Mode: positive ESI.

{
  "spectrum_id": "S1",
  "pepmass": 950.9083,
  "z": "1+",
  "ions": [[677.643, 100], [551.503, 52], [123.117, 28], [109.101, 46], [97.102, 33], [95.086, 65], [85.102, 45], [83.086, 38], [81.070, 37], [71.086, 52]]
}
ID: triacylglycerol; TG 57:0; C60H116O6; [M+NH4]+. Only the total of carbons and double bonds is known. Eluted at 29.1 min.
Peak assignments: 71.086 C5H11+ | 81.070 C6H9+ | 83.086 C6H11+ | 85.102 C6H13+ | 95.086 C7H11+ | 97.102 C7H13+ | 109.101 C8H13+ | 123.117 C9H15+ | 551.503 C35H67O4+ | 677.643 C44H85O4+

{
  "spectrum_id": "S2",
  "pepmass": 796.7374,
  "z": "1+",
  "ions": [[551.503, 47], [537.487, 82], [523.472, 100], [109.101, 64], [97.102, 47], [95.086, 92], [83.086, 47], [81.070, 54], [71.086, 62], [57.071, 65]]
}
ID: [M+NH4]+ of TG 46:0, C49H94O6 (rule-based lipid annotation). Eluted at 27.0 min.
Peak assignments: 57.071 C4H9+ | 71.086 C5H11+ | 81.070 C6H9+ | 83.086 C6H11+ | 95.086 C7H11+ | 97.102 C7H13+ | 109.101 C8H13+ | 523.472 C33H63O4+ | 537.487 C34H65O4+ | 551.503 C35H67O4+

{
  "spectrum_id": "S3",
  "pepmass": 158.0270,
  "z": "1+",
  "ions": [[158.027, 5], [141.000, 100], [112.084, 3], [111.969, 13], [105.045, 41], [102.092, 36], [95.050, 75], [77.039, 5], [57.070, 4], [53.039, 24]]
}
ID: Level 2: Benzenesulfonamide | C6H7NO2S | [M+H]+ | N=S(=O)(O)c1ccccc1. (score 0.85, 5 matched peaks). Eluted at 35.0 min.
Peak assignments: 53.039 C4H5+ | 77.039 C6H5+ phenyl | 95.050 C6H7O+ | 141.000 C6H5O2S+ | 158.027 precursor

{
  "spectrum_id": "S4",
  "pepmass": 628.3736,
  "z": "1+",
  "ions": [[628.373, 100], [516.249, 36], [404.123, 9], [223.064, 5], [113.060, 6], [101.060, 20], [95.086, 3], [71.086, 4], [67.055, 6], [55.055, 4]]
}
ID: Bemotrizinol, CCCCC(CC)COc1ccc(-c2nc(-c3ccc(OC)cc3)nc(-c3ccc(OCC(CC)CCCC)cc3O)n2)c(O)c1 or a close isomer (C38H49N3O5, [M+H]+). Likely class: Phenol ethers. Eluted at 27.0 min.
Peak assignments: 55.055 C4H7+ | 67.055 C5H7+ | 71.086 C5H11+ | 95.086 C7H11+ | 101.060 C5H9O2+ | 113.060 C6H9O2+ | 223.064 C14H9NO2+• | 516.249 C30H34N3O5+ | 628.373 precursor
Possible structures for C38H49N3O5 [M+H]+ (probability): Bemotrizinol, CCCCC(CC)COc1ccc(-c2nc(-c3ccc(OC)cc3)nc(-c3ccc(OCC(CC)CCCC)cc3O)n2)c(O)c1 (46%) | CCCCC(CC)COc1cccc(-c2nc(-c3ccc(OC)cc3)nc(-c3cccc(OCC(CC)CCCC)c3O)n2)c1O (4%) | CCCCC(CC)COc1cc(O)cc(-c2nc(-c3ccc(OC)cc3)nc(-c3ccc(OCC(CC)CCCC)cc3O)n2)c1 (3%) | not listed (47%)

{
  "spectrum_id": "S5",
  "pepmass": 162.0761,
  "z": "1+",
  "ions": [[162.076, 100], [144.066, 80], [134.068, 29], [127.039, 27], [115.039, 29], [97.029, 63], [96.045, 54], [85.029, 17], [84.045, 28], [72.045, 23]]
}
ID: Level 4: C6H12NO4+. Eluted at 34.2 min.
Peak assignments: 72.045 C3H6NO+ | 84.045 C4H6NO+ | 85.029 C4H5O2+ | 96.045 C5H6NO+ | 97.029 C5H5O2+ | 115.039 C5H7O3+ | 127.039 C6H7O3+ | 144.066 C6H10NO3+ | 162.076 precursor

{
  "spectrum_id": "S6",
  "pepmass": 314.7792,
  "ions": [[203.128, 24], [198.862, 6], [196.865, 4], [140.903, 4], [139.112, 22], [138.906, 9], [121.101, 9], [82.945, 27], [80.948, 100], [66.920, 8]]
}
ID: Unassigned. Eluted at 32.0 min.

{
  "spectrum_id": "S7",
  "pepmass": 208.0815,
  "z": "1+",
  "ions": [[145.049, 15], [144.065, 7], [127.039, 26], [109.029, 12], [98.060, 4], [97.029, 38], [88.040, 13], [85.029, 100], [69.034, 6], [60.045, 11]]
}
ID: Ion formula C7H14NO6+; adduct and structure open. Eluted at 34.0 min.
Peak assignments: 60.045 C2H6NO+ | 69.034 C4H5O+ | 85.029 C4H5O2+ | 88.040 C3H6NO2+ | 97.029 C5H5O2+ | 98.060 C5H8NO+ | 109.029 C6H5O2+ | 127.039 C6H7O3+ | 144.065 C6H10NO3+ | 145.049 C6H9O4+

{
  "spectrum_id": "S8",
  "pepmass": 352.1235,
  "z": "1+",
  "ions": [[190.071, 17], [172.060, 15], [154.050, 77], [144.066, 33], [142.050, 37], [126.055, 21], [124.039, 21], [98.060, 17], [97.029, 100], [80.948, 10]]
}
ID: Ion formula C13H22NO10+; adduct and structure open. Likely class: Organooxygen compounds. Eluted at 34.0 min.
Peak assignments: 97.029 C5H5O2+ | 98.060 C5H8NO+ | 124.039 C6H6NO2+ | 126.055 C6H8NO2+ | 142.050 C6H8NO3+ | 144.066 C6H10NO3+ | 154.050 C7H8NO3+ | 172.060 C7H10NO4+ | 190.071 C7H12NO5+

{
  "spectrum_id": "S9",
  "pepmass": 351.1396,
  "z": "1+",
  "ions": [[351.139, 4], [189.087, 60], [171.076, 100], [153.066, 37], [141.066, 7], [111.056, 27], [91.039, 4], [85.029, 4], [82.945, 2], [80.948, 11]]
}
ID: C13H23N2O9+; most likely C13H22N2O9 as [M+H]+. No structure assigned. Eluted at 34.1 min.
Peak assignments: 85.029 C4H5O2+ | 91.039 C3H7O3+ | 111.056 C5H7N2O+ | 141.066 C6H9N2O2+ | 153.066 C7H9N2O2+ | 171.076 C7H11N2O3+ | 189.087 C7H13N2O4+ | 351.139 precursor

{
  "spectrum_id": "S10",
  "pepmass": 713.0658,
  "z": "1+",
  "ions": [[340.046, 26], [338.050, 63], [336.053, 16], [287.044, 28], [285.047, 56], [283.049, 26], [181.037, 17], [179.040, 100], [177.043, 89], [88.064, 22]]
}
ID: No annotation. Eluted at 32.5 min.

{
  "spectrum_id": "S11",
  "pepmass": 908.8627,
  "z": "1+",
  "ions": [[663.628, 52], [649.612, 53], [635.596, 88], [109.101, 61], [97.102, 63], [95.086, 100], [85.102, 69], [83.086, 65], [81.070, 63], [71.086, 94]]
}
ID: Lipid: TG 54:0 (C57H110O6, [M+NH4]+). Eluted at 28.4 min.
Peak assignments: 71.086 C5H11+ | 81.070 C6H9+ | 83.086 C6H11+ | 85.102 C6H13+ | 95.086 C7H11+ | 97.102 C7H13+ | 109.101 C8H13+ | 635.596 C41H79O4+ | 649.612 C42H81O4+ | 663.628 C43H83O4+

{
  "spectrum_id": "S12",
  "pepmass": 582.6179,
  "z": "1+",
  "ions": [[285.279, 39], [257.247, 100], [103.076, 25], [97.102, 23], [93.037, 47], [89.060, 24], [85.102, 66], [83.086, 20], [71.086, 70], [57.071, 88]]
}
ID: C38H80NO2+; most likely C38H76O2 as [M+NH4]+. No structure assigned. Likely class: Fatty Acyls. Eluted at 27.9 min.
Peak assignments: 57.071 C4H9+ | 71.086 C5H11+ | 83.086 C6H11+ | 85.102 C6H13+ | 97.102 C7H13+ | 103.076 C5H11O2+ | 257.247 C16H33O2+ | 285.279 C18H37O2+

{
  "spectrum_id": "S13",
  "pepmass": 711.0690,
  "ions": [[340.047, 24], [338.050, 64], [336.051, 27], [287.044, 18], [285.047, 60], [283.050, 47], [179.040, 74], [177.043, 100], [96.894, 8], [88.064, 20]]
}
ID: No confident match or formula. Eluted at 28.0 min.

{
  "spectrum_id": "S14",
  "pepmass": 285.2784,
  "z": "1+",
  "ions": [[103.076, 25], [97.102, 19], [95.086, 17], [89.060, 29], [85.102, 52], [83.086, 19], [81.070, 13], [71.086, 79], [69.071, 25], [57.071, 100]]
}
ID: Ion formula C18H37O2+; adduct and structure open. Eluted at 27.5 min.
Peak assignments: 57.071 C4H9+ | 69.071 C5H9+ | 71.086 C5H11+ | 81.070 C6H9+ | 83.086 C6H11+ | 85.102 C6H13+ | 95.086 C7H11+ | 97.102 C7H13+ | 103.076 C5H11O2+

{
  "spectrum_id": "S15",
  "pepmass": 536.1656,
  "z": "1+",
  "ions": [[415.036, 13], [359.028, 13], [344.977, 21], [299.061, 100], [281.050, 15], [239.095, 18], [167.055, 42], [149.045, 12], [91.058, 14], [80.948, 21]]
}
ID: No confident match or formula. Eluted at 34.3 min.

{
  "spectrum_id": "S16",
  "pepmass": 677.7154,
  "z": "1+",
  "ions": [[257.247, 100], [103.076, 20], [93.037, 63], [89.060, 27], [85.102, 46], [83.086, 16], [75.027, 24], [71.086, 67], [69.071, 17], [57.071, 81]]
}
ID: Ion formula C46H93O2+; adduct and structure open. Likely class: Fatty Acyls. Eluted at 30.5 min.
Peak assignments: 57.071 C4H9+ | 69.071 C5H9+ | 71.086 C5H11+ | 83.086 C6H11+ | 85.102 C6H13+ | 103.076 C5H11O2+ | 257.247 C16H33O2+

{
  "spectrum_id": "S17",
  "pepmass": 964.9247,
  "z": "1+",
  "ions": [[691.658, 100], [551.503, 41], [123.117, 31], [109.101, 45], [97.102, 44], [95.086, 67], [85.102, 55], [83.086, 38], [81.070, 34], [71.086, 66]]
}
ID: Lipid: TG 58:0 (C61H118O6, [M+NH4]+). Eluted at 29.7 min.
Peak assignments: 71.086 C5H11+ | 81.070 C6H9+ | 83.086 C6H11+ | 85.102 C6H13+ | 95.086 C7H11+ | 97.102 C7H13+ | 109.101 C8H13+ | 123.117 C9H15+ | 551.503 C35H67O4+

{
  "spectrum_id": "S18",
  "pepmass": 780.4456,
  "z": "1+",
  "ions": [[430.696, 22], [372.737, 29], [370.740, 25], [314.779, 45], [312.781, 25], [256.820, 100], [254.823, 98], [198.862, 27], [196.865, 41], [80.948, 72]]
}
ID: Unassigned. Eluted at 31.1 min.

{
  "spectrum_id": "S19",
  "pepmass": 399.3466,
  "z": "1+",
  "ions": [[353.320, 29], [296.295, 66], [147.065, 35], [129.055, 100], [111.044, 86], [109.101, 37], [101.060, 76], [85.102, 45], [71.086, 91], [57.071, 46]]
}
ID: C24H47O4+; most likely C24H46O4 as [M+H]+. No structure assigned. Likely class: Fatty Acyls. Eluted at 32.4 min.
Peak assignments: 57.071 C4H9+ | 71.086 C5H11+ | 85.102 C6H13+ | 101.060 C5H9O2+ | 109.101 C8H13+ | 111.044 C6H7O2+ | 129.055 C6H9O3+ | 147.065 C6H11O4+
Possible structures for C24H46O4 [M+H]+ (probability): 6-(16-methylheptadecoxy)-6-oxohexanoic acid, CC(C)CCCCCCCCCCCCCCCOC(=O)CCCCC(=O)O (18%) | 6-octadecoxy-6-oxohexanoic acid, CCCCCCCCCCCCCCCCCCOC(=O)CCCCC(=O)O (8%) | 1-O-[(3R)-3-ethylheptyl] 6-O-(3-propylhexyl) hexanedioate, CCCCC(CC)CCOC(=O)CCCCC(=O)OCCC(CCC)CCC (4%) | bis(7-methyloctyl) hexanedioate, CC(C)CCCCCCOC(=O)CCCCC(=O)OCCCCCCC(C)C (3%) | not listed (67%)

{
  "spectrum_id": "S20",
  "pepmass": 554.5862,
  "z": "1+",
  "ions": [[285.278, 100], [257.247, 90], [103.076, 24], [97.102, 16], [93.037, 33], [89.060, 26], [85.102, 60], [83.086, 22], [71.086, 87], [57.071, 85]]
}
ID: C36H76NO2+; most likely C36H72O2 as [M+NH4]+. No structure assigned. Eluted at 27.5 min.
Peak assignments: 57.071 C4H9+ | 71.086 C5H11+ | 83.086 C6H11+ | 85.102 C6H13+ | 97.102 C7H13+ | 103.076 C5H11O2+ | 257.247 C16H33O2+ | 285.278 C18H37O2+

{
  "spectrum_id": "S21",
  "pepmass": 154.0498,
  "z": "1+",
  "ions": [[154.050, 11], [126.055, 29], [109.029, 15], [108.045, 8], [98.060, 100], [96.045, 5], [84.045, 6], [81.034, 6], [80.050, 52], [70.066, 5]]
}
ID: Ion formula C7H8NO3+; adduct and structure open. Eluted at 34.0 min.
Peak assignments: 70.066 C4H8N+ | 80.050 C5H6N+ | 81.034 C5H5O+ | 84.045 C4H6NO+ | 96.045 C5H6NO+ | 98.060 C5H8NO+ | 108.045 C6H6NO+ | 109.029 C6H5O2+ | 126.055 C6H8NO2+ | 154.050 precursor

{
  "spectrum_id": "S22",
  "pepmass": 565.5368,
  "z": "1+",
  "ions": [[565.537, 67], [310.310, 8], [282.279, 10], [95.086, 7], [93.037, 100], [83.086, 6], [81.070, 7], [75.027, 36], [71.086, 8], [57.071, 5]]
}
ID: Formula only (level 4): C37H72OS, [M+H]+. Eluted at 30.3 min.
Peak assignments: 57.071 C4H9+ | 71.086 C5H11+ | 75.027 C3H7S+ | 81.070 C6H9+ | 83.086 C6H11+ | 93.037 C3H9OS+ | 95.086 C7H11+ | 565.537 precursor

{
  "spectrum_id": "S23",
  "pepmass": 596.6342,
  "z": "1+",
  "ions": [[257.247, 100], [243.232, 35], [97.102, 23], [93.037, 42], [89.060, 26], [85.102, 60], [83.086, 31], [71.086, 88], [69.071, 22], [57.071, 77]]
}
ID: C39H82NO2+; most likely C39H78O2 as [M+NH4]+. No structure assigned. Eluted at 28.1 min.
Peak assignments: 57.071 C4H9+ | 69.071 C5H9+ | 71.086 C5H11+ | 83.086 C6H11+ | 85.102 C6H13+ | 97.102 C7H13+ | 243.232 C15H31O2+ | 257.247 C16H33O2+

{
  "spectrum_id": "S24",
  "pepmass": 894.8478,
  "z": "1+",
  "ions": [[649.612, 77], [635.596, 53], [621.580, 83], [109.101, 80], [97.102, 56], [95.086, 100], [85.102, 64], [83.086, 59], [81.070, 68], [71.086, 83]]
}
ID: Lipid: TG 53:0 (C56H108O6, [M+NH4]+). Eluted at 28.2 min.
Peak assignments: 71.086 C5H11+ | 81.070 C6H9+ | 83.086 C6H11+ | 85.102 C6H13+ | 95.086 C7H11+ | 97.102 C7H13+ | 109.101 C8H13+ | 649.612 C42H81O4+

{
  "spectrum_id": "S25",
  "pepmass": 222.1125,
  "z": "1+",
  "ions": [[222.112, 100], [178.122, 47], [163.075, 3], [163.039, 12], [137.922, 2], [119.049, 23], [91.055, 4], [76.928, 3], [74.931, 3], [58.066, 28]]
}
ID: Ion formula C12H16NO3+; adduct and structure open. Eluted at 34.3 min.
Peak assignments: 58.066 C3H8N+ | 91.055 C7H7+ | 119.049 C8H7O+ | 163.039 C9H7O3+ | 163.075 C10H11O2+ | 178.122 C11H16NO+ | 222.112 precursor
Possible structures for C12H16NO3 [M]+ (probability): C[N+](C)(C)CC(=O)c1ccc(C(=O)O)cc1 (in silico) (9%) | C[N+](C)(C)C(C(=O)O)C(=O)c1ccccc1 (in silico) (7%) | not listed (84%)

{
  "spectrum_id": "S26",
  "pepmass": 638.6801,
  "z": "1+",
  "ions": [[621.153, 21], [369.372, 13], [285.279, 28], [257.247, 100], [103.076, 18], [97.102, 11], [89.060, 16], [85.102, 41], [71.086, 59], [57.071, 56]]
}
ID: C42H88NO2+; most likely C42H84O2 as [M+NH4]+. No structure assigned. Likely class: Fatty Acyls. Eluted at 28.9 min.
Peak assignments: 57.071 C4H9+ | 71.086 C5H11+ | 85.102 C6H13+ | 97.102 C7H13+ | 103.076 C5H11O2+ | 257.247 C16H33O2+ | 285.279 C18H37O2+

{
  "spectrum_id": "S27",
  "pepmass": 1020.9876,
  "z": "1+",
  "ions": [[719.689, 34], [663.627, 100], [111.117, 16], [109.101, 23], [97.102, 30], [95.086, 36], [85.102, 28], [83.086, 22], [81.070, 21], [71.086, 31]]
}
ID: [M+NH4]+ of TG 62:0, C65H126O6 (rule-based lipid annotation). Only the total of carbons and double bonds is known. Eluted at 33.4 min.
Peak assignments: 71.086 C5H11+ | 81.070 C6H9+ | 83.086 C6H11+ | 85.102 C6H13+ | 95.086 C7H11+ | 97.102 C7H13+ | 109.101 C8H13+ | 111.117 C8H15+

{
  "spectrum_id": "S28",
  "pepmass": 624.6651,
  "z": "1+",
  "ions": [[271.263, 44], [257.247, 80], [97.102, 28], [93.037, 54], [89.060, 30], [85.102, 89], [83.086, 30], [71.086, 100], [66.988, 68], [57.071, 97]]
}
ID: C41H86NO2+; most likely C41H82O2 as [M+NH4]+. No structure assigned. Likely class: Fatty Acyls. Eluted at 28.4 min.
Peak assignments: 57.071 C4H9+ | 71.086 C5H11+ | 83.086 C6H11+ | 85.102 C6H13+ | 97.102 C7H13+ | 257.247 C16H33O2+ | 271.263 C17H35O2+

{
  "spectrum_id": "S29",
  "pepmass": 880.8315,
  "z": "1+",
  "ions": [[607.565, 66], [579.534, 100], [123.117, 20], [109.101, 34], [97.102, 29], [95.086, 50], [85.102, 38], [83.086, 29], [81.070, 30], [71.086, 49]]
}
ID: triacylglycerol; TG 52:0; C55H106O6; [M+NH4]+. Only the total of carbons and double bonds is known. Eluted at 28.0 min.
Peak assignments: 71.086 C5H11+ | 81.070 C6H9+ | 83.086 C6H11+ | 85.102 C6H13+ | 95.086 C7H11+ | 97.102 C7H13+ | 109.101 C8H13+ | 123.117 C9H15+ | 579.534 C37H71O4+

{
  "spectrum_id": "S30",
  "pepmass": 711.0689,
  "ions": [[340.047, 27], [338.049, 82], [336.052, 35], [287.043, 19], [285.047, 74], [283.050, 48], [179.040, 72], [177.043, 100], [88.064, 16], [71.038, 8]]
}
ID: No confident match or formula. Eluted at 30.8 min.

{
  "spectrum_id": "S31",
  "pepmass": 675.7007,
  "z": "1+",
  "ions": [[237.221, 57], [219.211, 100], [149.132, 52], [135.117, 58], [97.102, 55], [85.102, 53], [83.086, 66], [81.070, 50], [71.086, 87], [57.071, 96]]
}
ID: C46H91O2+ fits the precursor and fragments; [M+H]+ of C46H90O2. Structure not assigned. Eluted at 27.6 min.
Peak assignments: 57.071 C4H9+ | 71.086 C5H11+ | 81.070 C6H9+ | 83.086 C6H11+ | 85.102 C6H13+ | 97.102 C7H13+ | 135.117 C10H15+ | 149.132 C11H17+ | 219.211 C16H27+ | 237.221 C16H29O+

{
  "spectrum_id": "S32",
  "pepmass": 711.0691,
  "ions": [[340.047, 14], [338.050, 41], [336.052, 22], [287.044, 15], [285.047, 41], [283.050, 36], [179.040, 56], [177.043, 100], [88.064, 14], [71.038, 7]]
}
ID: Not annotated. Eluted at 31.4 min.

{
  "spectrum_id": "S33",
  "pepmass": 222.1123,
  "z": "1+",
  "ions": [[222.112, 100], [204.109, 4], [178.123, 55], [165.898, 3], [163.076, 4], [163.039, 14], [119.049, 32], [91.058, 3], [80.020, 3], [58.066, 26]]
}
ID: Ion formula C12H16NO3+; adduct and structure open. Eluted at 35.2 min.
Peak assignments: 58.066 C3H8N+ | 119.049 C8H7O+ | 163.039 C9H7O3+ | 163.076 C10H11O2+ | 178.123 C11H16NO+ | 222.112 precursor
Possible structures for C12H16NO3 [M]+ (probability): C[N+](C)(C)CC(=O)c1ccc(C(=O)O)cc1 (in silico) (9%) | C[N+](C)(C)C(C(=O)O)C(=O)c1ccccc1 (in silico) (7%) | not listed (84%)

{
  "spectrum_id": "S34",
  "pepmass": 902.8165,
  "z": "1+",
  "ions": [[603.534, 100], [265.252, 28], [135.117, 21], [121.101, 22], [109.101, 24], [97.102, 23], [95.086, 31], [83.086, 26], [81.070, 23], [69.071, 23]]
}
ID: Level 3: TG 54:3 | C57H104O6 | [M+NH4]+. Eluted at 27.3 min.
Peak assignments: 69.071 C5H9+ | 81.070 C6H9+ | 83.086 C6H11+ | 95.086 C7H11+ | 97.102 C7H13+ | 109.101 C8H13+ | 121.101 C9H13+ | 135.117 C10H15+ | 265.252 C18H33O+ | 603.534 C39H71O4+

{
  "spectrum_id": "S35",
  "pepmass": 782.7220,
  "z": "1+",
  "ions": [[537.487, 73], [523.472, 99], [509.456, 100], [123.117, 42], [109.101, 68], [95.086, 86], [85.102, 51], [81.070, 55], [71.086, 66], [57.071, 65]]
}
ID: triacylglycerol; TG 45:0; C48H92O6; [M+NH4]+. Eluted at 26.9 min.
Peak assignments: 57.071 C4H9+ | 71.086 C5H11+ | 81.070 C6H9+ | 85.102 C6H13+ | 95.086 C7H11+ | 109.101 C8H13+ | 123.117 C9H15+ | 509.456 C32H61O4+ | 523.472 C33H63O4+ | 537.487 C34H65O4+

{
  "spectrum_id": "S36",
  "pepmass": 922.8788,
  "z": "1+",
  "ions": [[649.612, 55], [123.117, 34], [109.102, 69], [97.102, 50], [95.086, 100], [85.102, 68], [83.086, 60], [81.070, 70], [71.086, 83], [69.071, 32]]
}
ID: triacylglycerol; TG 55:0; C58H112O6; [M+NH4]+. Only the total of carbons and double bonds is known. Eluted at 28.6 min.
Peak assignments: 69.071 C5H9+ | 71.086 C5H11+ | 81.070 C6H9+ | 83.086 C6H11+ | 85.102 C6H13+ | 95.086 C7H11+ | 97.102 C7H13+ | 109.102 C8H13+ | 123.117 C9H15+ | 649.612 C42H81O4+

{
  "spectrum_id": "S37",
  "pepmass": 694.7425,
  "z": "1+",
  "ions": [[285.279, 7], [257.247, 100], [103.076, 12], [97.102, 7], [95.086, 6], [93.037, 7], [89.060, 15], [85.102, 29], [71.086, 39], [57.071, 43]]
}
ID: C46H96NO2+; most likely C46H92O2 as [M+NH4]+. No structure assigned. Likely class: Fatty Acyls. Eluted at 30.5 min.
Peak assignments: 57.071 C4H9+ | 71.086 C5H11+ | 85.102 C6H13+ | 95.086 C7H11+ | 97.102 C7H13+ | 103.076 C5H11O2+ | 257.247 C16H33O2+ | 285.279 C18H37O2+
Possible structures for C46H92O2 [M+NH4]+ (probability): CCCCCCCCCCCCCCCC(=O)OCC(CCCCCCCCCCCCCC)CCCCCCCCCCCCCC (in silico) (7%) | Triacontyl palmitate, CCCCCCCCCCCCCCCCCCCCCCCCCCCCCCOC(=O)CCCCCCCCCCCCCCC (7%) | not listed (86%)

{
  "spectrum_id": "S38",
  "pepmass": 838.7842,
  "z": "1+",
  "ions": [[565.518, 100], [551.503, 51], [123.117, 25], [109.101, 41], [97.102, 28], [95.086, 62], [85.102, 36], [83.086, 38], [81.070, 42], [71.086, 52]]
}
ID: [M+NH4]+ of TG 49:0, C52H100O6 (rule-based lipid annotation). Eluted at 27.4 min.
Peak assignments: 71.086 C5H11+ | 81.070 C6H9+ | 83.086 C6H11+ | 85.102 C6H13+ | 95.086 C7H11+ | 97.102 C7H13+ | 109.101 C8H13+ | 123.117 C9H15+ | 551.503 C35H67O4+ | 565.518 C36H69O4+

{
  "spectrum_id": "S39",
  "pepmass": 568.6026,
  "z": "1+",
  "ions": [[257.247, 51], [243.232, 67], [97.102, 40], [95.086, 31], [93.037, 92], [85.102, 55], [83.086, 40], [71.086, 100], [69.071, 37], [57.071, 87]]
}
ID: C37H78NO2+; most likely C37H74O2 as [M+NH4]+. No structure assigned. Likely class: Fatty Acyls. Eluted at 27.7 min.
Peak assignments: 57.071 C4H9+ | 69.071 C5H9+ | 71.086 C5H11+ | 83.086 C6H11+ | 85.102 C6H13+ | 95.086 C7H11+ | 97.102 C7H13+ | 243.232 C15H31O2+ | 257.247 C16H33O2+

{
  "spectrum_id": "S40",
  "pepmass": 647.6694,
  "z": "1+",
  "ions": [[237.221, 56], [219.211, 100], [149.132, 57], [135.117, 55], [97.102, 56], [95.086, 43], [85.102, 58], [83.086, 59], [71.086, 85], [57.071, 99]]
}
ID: Tentative composition C44H87O2+. Eluted at 27.3 min.
Peak assignments: 57.071 C4H9+ | 71.086 C5H11+ | 83.086 C6H11+ | 85.102 C6H13+ | 95.086 C7H11+ | 97.102 C7H13+ | 135.117 C10H15+ | 149.132 C11H17+ | 219.211 C16H27+ | 237.221 C16H29O+
Possible structures for C44H86O2 [M+H]+ (probability): octacosyl (Z)-hexadec-9-enoate, CCCCCCC=CCCCCCCCC(=O)OCCCCCCCCCCCCCCCCCCCCCCCCCCCC (17%) | 25-methylheptacosyl (Z)-hexadec-9-enoate, CCCCCCC=CCCCCCCCC(=O)OCCCCCCCCCCCCCCCCCCCCCCCCC(C)CC (11%) | 26-methylheptacosyl (Z)-hexadec-9-enoate, CCCCCCC=CCCCCCCCC(=O)OCCCCCCCCCCCCCCCCCCCCCCCCCC(C)C (4%) | not listed (68%)

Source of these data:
Instrument: Q Exactive
Study design: Spatial metabolomics of deep-sea mussel gill tissue hosting intracellular symbiotic bacteria. The UPLC-MS/MS assay profiles gill filament extracts from several Bathymodiolus and related mussel species, alongside blanks.
Run type: blank
Dataset: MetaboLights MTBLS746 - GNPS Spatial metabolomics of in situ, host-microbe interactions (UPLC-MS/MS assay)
Tags: GNPS Metabolomics MetaboLights
MassIVE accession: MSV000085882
